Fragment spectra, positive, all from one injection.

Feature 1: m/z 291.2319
52.0316  22
55.0173  33 C3H3O+
55.0541  100 C4H7+
69.0675  16
75.0231  16
79.0530  22
85.0279  26 C4H5O2+
91.0551  31 C7H7+
93.0695  39 C7H9+
95.1001  18
100.0291  18
103.0531  23
105.0668  26
115.0539  40 C9H7+
127.0528  15
129.0662  30
141.0722  23
160.0876  19 C11H12O+•
Call: Composition C19H31O2+; not identified further. (p = 1.00). Observed at 274 s.

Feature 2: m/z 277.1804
53.0388  27 C4H5+
55.0180  65 C3H3O+
55.0541  36 C4H7+
56.0572  8
67.0547  19 C5H7+
79.0536  29 C6H7+
81.0697  100 C6H9+
82.0726  10
83.0848  8 C6H11+
107.0491  9 C7H7O+
109.0641  16 C7H9O+
117.0676  8
121.0279  9 C7H5O2+
121.0640  8 C8H9O+
133.0994  8
137.0591  23 C8H9O2+
145.0639  8 C10H9O+
201.0479  13
Call: Composition C17H25O3+; not identified further. (p = 0.95). Observed at 275 s.

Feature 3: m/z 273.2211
55.0178  89 C3H3O+
57.0704  18 C4H9+
67.0538  26 C5H7+
70.0730  15
79.0534  21 C6H7+
81.0693  100 C6H9+
91.0539  43 C7H7+
93.0690  35 C7H9+
95.0467  20
95.0848  41 C7H11+
105.0693  36 C8H9+
115.0545  26 C9H7+
116.0611  20 C9H8+•
119.0845  16 C9H11+
133.0998  20
137.0584  23
143.0865  20
173.1312  22
Call: Composition C19H29O+; not identified further. (p = 1.00). Observed at 275 s.

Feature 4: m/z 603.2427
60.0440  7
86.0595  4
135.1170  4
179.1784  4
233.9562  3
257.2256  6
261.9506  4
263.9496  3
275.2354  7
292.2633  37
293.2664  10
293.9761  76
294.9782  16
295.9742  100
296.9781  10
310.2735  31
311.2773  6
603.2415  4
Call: No confident match or formula. Observed at 278 s.

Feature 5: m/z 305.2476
71.0494  53 C4H7O+
93.0706  30 C7H9+
95.0845  51
107.0844  44
109.1013  100 C8H13+
121.1004  51 C9H13+
123.1163  32 C9H15+
133.0999  39
135.1151  35
159.1166  32 C12H15+
161.1315  42 C12H17+
173.1339  24
227.1797  42 C17H23+ (loss of C3H10O2)
229.1938  61 C17H25+ (loss of C3H8O2)
269.2270  45 C20H29+ (loss of 2 H2O)
270.2266  35
287.2358  94 C20H31O+ (loss of H2O)
288.2406  36
Call: Composition C20H33O2+; not identified further. (p = 1.00). Observed at 279 s.

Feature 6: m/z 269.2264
55.0540  32 C4H7+
56.9646  18
67.0551  20 C5H7+
77.0381  42 C6H5+
79.0537  50 C6H7+
91.0538  98 C7H7+
105.0690  60 C8H9+
115.0546  25 C9H7+
117.0689  34 C9H9+
119.0843  48
128.0610  32
129.0690  27 C10H9+
141.0700  100 C11H9+
142.0784  59 C11H10+•
144.0579  18
152.0611  27
155.0851  43 C12H11+
182.1017  17
Call: Composition C20H29+; not identified further. (p = 0.99). Observed at 292 s.

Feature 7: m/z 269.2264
55.0545  65 C4H7+
57.0695  87 C4H9+
58.0655  55
65.0378  51 C5H5+
67.0539  97 C5H7+
79.0535  38 C6H7+
105.0704  92 C8H9+
115.0515  34
129.0690  42 C10H9+
131.0852  40 C10H11+
132.0874  50
133.0998  39
142.0777  100 C11H10+•
143.0845  57 C11H11+
155.0867  71
157.0997  37
158.1061  34
240.1827  40
Call: Composition C20H29+; not identified further. (p = 0.91). Observed at 294 s.

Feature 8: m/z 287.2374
69.0691  48 C5H9+
71.0489  57 C4H7O+
81.0690  62 C6H9+
119.0854  36 C9H11+
121.1012  100 C9H13+
123.1165  35 C9H15+
125.0957  41 C8H13O+
135.1152  66
157.1013  25 C12H13+
159.1156  43
161.1327  53 C12H17+
187.1461  44
213.1627  28 C16H21+ (loss of C4H10O)
227.1780  46 C17H23+ (loss of C3H8O)
242.2444  26
243.2089  33
271.1108  26
287.2356  27 precursor
Call: Composition C20H31O+; not identified further. (p = 1.00). Observed at 298 s.
Structure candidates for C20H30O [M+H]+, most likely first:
  Dextropimarinal, C=CC1(C)C=C2CCC3C(C)(C=O)CCCC3(C)C2CC1 5%
  C=CC1(C)C=C2CCC3C(C)(C)C(=O)CCC3(C)C2CC1 5%
  other 90%

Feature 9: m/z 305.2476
71.0489  100 C4H7O+
81.0702  11 C6H9+
95.0844  20
105.0706  15 C8H9+
107.0856  20 C8H11+
121.1014  26 C9H13+
133.0999  12
147.1159  10 C11H15+
159.1153  11
163.1113  15 C11H15O+
165.1272  13 C11H17O+
171.1166  10
201.1638  36 C15H21+
215.1808  12
269.2260  33 C20H29+ (loss of 2 H2O)
287.2362  47 C20H31O+ (loss of H2O)
288.2378  18
305.2481  13 precursor
Call: Composition C20H33O2+; not identified further. (p = 1.00). Observed at 300 s.

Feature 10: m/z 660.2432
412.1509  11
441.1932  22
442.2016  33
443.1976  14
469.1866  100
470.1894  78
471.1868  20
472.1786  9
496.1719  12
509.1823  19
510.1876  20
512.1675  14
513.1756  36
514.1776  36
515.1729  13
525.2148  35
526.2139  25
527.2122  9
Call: No confident match or formula. Observed at 300 s.

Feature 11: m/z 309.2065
53.0385  9 C4H5+
55.0181  100 C3H3O+
55.0544  40 C4H7+
57.0697  8 C4H9+
67.0536  10 C5H7+
68.0570  6
77.0390  20 C6H5+
79.0540  28 C6H7+
80.0569  6
81.0699  43 C6H9+
91.0541  22 C7H7+
95.0175  5
95.0464  6
97.0640  5 C6H9O+
109.0637  11
131.0827  8
132.0889  5
165.0693  5 C13H9+
Call: Composition C18H29O4+; not identified further. (p = 0.99). Observed at 304 s.

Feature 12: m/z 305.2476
67.0547  15 C5H7+
69.0689  18 C5H9+
71.0488  14 C4H7O+
81.0702  14 C6H9+
95.0866  18
105.0695  14 C8H9+
111.0437  23 C6H7O2+
119.0848  13 C9H11+
121.1011  22 C9H13+
137.0594  100 C8H9O2+
165.1267  39 C11H17O+
185.1310  15
189.1622  16
201.1627  23 C15H21+
203.1785  27 C15H23+
213.1620  17
229.1933  12
287.2366  23 C20H31O+ (loss of H2O)
Call: Composition C20H33O2+; not identified further. (p = 1.00). Observed at 304 s.

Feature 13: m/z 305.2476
55.0175  28 C3H3O+
57.0697  45 C4H9+
69.0701  28 C5H9+
71.0487  68 C4H7O+
81.0692  59 C6H9+
93.0689  33 C7H9+
95.0848  49 C7H11+
109.0647  100 C7H9O+
109.1004  38 C8H13+
121.1000  51
133.1004  49 C10H13+
137.0592  46 C8H9O2+
149.1312  28
165.1272  28 C11H17O+
173.1314  47 C13H17+
251.1644  70
287.2361  43 C20H31O+ (loss of H2O)
289.2180  34
Call: Composition C20H33O2+; not identified further. (p = 1.00). Observed at 308 s.
Structure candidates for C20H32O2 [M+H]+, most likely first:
  Methandriol, CC12CCC(O)CC1=CCC1C2CCC2(C)C1CCC2(C)O 10%
  other 90%

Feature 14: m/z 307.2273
55.0173  20 C3H3O+
55.0546  66 C4H7+
57.0704  17 C4H9+
58.0721  17
67.0542  27 C5H7+
69.0692  24 C5H9+
71.0485  13 C4H7O+
79.0541  17 C6H7+
81.0696  31 C6H9+
83.0484  12 C5H7O+
95.0483  26 C6H7O+
95.0845  38 C7H11+
108.0869  12
109.0648  100 C7H9O+
109.9091  15
110.0671  33
119.0845  32 C9H11+
123.0806  22 C8H11O+
Call: Composition C19H31O3+; not identified further. (p = 0.98). Observed at 310 s.
Structure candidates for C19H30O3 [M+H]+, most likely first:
  Oxandrolone, CC12COC(=O)CC1CCC1C2CCC2(C)C1CCC2(C)O 19%
  Dictyopyrone A, CC=CCCCCCCCCC(=O)C1=C(C)CC(C)OC1=O 5%
  other 76%

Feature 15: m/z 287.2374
55.0542  61 C4H7+
57.0708  56 C4H9+
58.0737  43
65.0386  39 C5H5+
67.0543  100 C5H7+
69.0686  80
81.0690  58 C6H9+
93.0701  55 C7H9+
95.0861  39 C7H11+
97.1002  61 C7H13+
108.0598  39
109.1016  70 C8H13+
119.0878  62
131.0833  46
135.1164  40 C10H15+
157.1013  93 C12H13+
171.1180  45
193.1242  43
Call: Composition C20H31O+; not identified further. (p = 0.98). Observed at 310 s.

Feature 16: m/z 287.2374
52.0311  26
55.0184  57 C3H3O+
55.0541  33 C4H7+
57.0695  22 C4H9+
67.0549  100 C5H7+
79.0536  77 C6H7+
81.0702  40 C6H9+
91.0542  56 C7H7+
92.0559  28
102.0336  17
103.0532  18 C8H7+
105.0701  38 C8H9+
109.0625  32
116.0596  25
128.0633  15
129.0690  32 C10H9+
131.0513  29
131.0836  19
Call: Composition C20H31O+; not identified further. (p = 0.96). Observed at 310 s.

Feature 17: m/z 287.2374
55.0533  46 C4H7+
57.0686  29
67.0533  91 C5H7+
69.0701  19 C5H9+
73.0927  28
79.0534  40 C6H7+
81.0702  34 C6H9+
83.0843  25
91.0538  63 C7H7+
93.0340  25 C6H5O+
93.0689  47 C7H9+
119.0845  100 C9H11+
123.0803  21 C8H11O+
131.0469  28
131.0863  43 C10H11+
141.0685  24
153.0684  30
230.9940  18
Call: Composition C20H31O+; not identified further. (p = 0.91). Observed at 311 s.

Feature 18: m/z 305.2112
55.0543  12 C4H7+
67.0530  11
69.0329  11 C4H5O+
69.0693  8 C5H9+
77.0389  11 C6H5+
79.0536  10 C6H7+
81.0699  11 C6H9+
91.0546  23 C7H7+
93.0694  13 C7H9+
105.0690  15 C8H9+
109.0631  10
119.0863  8 C9H11+
121.0646  100 C8H9O+
122.0678  10
135.0794  13 C9H11O+
145.1013  12 C11H13+
147.0811  8 C10H11O+
149.0965  9 C10H13O+
Call: Composition C19H29O3+; not identified further. (p = 0.99). Observed at 313 s.

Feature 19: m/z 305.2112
55.0162  16
57.0323  15
67.0549  17 C5H7+
71.0485  26 C4H7O+
93.0682  18
95.0844  17
97.0626  21
105.0687  29
109.1007  22 C8H13+
121.0640  91 C8H9O+
135.0796  23 C9H11O+
145.1006  19 C11H13+
161.1305  15
163.1115  100 C11H15O+
189.1270  33 C13H17O+
249.1446  17
271.2423  15
305.2110  40 precursor
Call: Composition C19H29O3+; not identified further. (p = 1.00). Observed at 314 s.

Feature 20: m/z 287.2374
57.0707  36 C4H9+
71.0485  37 C4H7O+
81.0698  31 C6H9+
93.0689  46 C7H9+
95.0847  46 C7H11+
105.0690  30 C8H9+
109.0998  31
119.0852  37 C9H11+
121.1007  91 C9H13+
135.1160  44 C10H15+
149.1303  32
157.1012  37 C12H13+
172.1190  30
175.1494  44
243.2104  70 C18H27+ (loss of C2H4O)
269.2269  41 C20H29+ (loss of H2O)
270.2302  39
287.2373  100 precursor
Call: Composition C20H31O+; not identified further. (p = 1.00). Observed at 315 s.

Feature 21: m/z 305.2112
53.0380  12 C4H5+
55.0184  18 C3H3O+
55.0549  19 C4H7+
65.0379  11 C5H5+
67.0551  20 C5H7+
69.0707  11 C5H9+
77.0385  100 C6H5+
78.0405  8
79.0540  14 C6H7+
81.0693  15 C6H9+
91.0542  100 C7H7+
93.0700  12 C7H9+
103.0548  18 C8H7+
105.0686  21
121.0648  43 C8H9O+
122.0682  7
130.0770  8
170.0685  7
Call: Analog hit: Dihydrotestosterone | CC12CCC3C(CCC4CC(=O)CCC43C)C1CCC2O | [M+H]+ | delta +13.9793 | +O -H2. Likely C19H28O3, observed as [M+H]+. Reads as CH2 oxidized to a carbonyl. The link is tentative. Observed at 318 s.

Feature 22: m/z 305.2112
55.0545  23 C4H7+
65.0389  21 C5H5+
67.0530  35
69.0706  23 C5H9+
77.0384  42 C6H5+
79.0537  78 C6H7+
83.0484  27 C5H7O+
91.0535  61 C7H7+
92.0563  22
93.0695  42 C7H9+
95.0844  40
105.0692  75 C8H9+
109.0742  22
121.0638  100 C8H9O+
142.0771  24 C11H10+•
145.1008  38 C11H13+
163.1115  20 C11H15O+
185.1333  21 C14H17+
Call: Composition C19H29O3+; not identified further. (p = 1.00). Observed at 323 s.
Structure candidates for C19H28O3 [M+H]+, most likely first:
  19-Hydroxytestosterone, CC12CCC3C(CCC4=CC(=O)CCC43CO)C1CCC2O 23%
  2-hydroxytestosterone, CC12CC(O)C(=O)C=C1CCC1C2CCC2(C)C(O)CCC12 19%
  Coprophilin, COC(=O)C=CC=CC1C(C)C=CC2CC(C)C(O)C(C)C21 6%
  other 52%

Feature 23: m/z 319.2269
53.0381  17 C4H5+
55.0178  31 C3H3O+
55.0551  40 C4H7+
67.0540  37 C5H7+
69.0330  25
77.0385  63 C6H5+
79.0538  65 C6H7+
80.0612  9
81.0694  22 C6H9+
91.0541  100 C7H7+
92.0587  12
93.0693  30 C7H9+
94.0724  9
103.0537  15 C8H7+
105.0686  47
106.0744  14
119.0846  20 C9H11+
149.0954  34 C10H13O+
Call: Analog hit: Dihydrotestosterone | CC12CCC3C(CCC4CC(=O)CCC43C)C1CCC2O | [M+H]+ | delta +27.9949 | +CO. Likely C20H30O3, observed as [M+H]+. The link is tentative. Observed at 324 s.

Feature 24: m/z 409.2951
55.0544  64 C4H7+
67.0537  79 C5H7+
68.0584  10
79.0535  18 C6H7+
81.0700  100 C6H9+
83.0495  10 C5H7O+
91.0536  12 C7H7+
94.0763  9
95.0857  12 C7H11+
98.9837  17
105.0687  15
107.0840  10
119.0826  10
131.0836  8
137.0573  9
159.1167  13 C12H15+
165.0894  8
190.0978  7
Call: Composition C24H41O5+; not identified further. (p = 0.99). Observed at 330 s.

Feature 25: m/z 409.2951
55.0547  100 C4H7+
57.0703  19 C4H9+
59.0490  15 C3H7O+
67.0548  34 C5H7+
69.0700  45 C5H9+
81.0687  48
91.0539  26 C7H7+
93.0697  24 C7H9+
95.0496  26 C6H7O+
95.0838  17
97.0263  16
98.9831  18
105.0688  16
110.0053  16
152.0770  15
177.0893  16
184.0347  15
221.1437  15
Call: Composition C24H41O5+; not identified further. (p = 0.98). Observed at 332 s.

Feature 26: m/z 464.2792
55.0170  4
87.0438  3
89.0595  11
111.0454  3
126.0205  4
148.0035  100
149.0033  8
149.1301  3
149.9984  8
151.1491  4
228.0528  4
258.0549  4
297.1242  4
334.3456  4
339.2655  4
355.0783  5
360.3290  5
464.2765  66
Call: Unknown. Observed at 334 s.

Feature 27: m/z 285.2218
55.0544  38 C4H7+
57.0328  39 C3H5O+
67.0543  48 C5H7+
79.0540  74 C6H7+
81.0691  84 C6H9+
91.0542  100 C7H7+
95.0838  55
104.0598  36
105.0691  90 C8H9+
109.1004  34 C8H13+
117.0695  37 C9H9+
119.0833  80
129.0695  37 C10H9+
131.0841  40
159.1154  31
169.1004  36 C13H13+
173.0997  34
182.1085  34 C14H14+•
Call: Composition C20H29O+; not identified further. (p = 0.98). Observed at 347 s.

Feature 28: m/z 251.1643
53.0390  8 C4H5+
55.0548  60 C4H7+
57.0708  6 C4H9+
65.0386  6 C5H5+
67.0543  11 C5H7+
73.0272  5
77.0388  9 C6H5+
79.0539  21 C6H7+
80.0577  7
81.0693  10 C6H9+
84.0518  5
91.0545  10 C7H7+
93.0692  15 C7H9+
95.0475  16
109.0645  100 C7H9O+
114.0340  9
131.0831  9
142.0771  7
Call: Composition C15H23O3+; not identified further. (p = 1.00). Observed at 348 s.
Structure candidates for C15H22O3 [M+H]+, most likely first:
  Warburganal, CC1(C)CCCC2(C)C1CC=C(C=O)C2(O)C=O 6%
  5-dehydro-6-demethoxyfumagillol, CC(C)=CCC1OC1(C)C1CC(=O)CCC12CO2 4%
  other 90%

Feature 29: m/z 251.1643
55.0540  7 C4H7+
65.0367  5
77.0393  17 C6H5+
81.0687  5
82.0726  4
85.0277  4 C4H5O2+
93.0685  5
95.0498  16 C6H7O+
95.0696  5
95.0847  12 C7H11+
107.0851  6 C8H11+
109.0640  100 C7H9O+
110.0664  8
117.0717  5
125.0957  5 C8H13O+
152.0593  4
157.1001  5 C12H13+ (loss of C3H10O3)
223.9501  5
Call: Composition C15H23O3+; not identified further. (p = 0.99). Observed at 350 s.

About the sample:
Species: Tunicata
Acquired on: 6545 Q-TOF LC/MS
Preparation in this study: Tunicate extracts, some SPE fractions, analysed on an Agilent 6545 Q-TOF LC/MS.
Method: Agilent 6545 Q-TOF LC/MS
Material: tunicate
Project: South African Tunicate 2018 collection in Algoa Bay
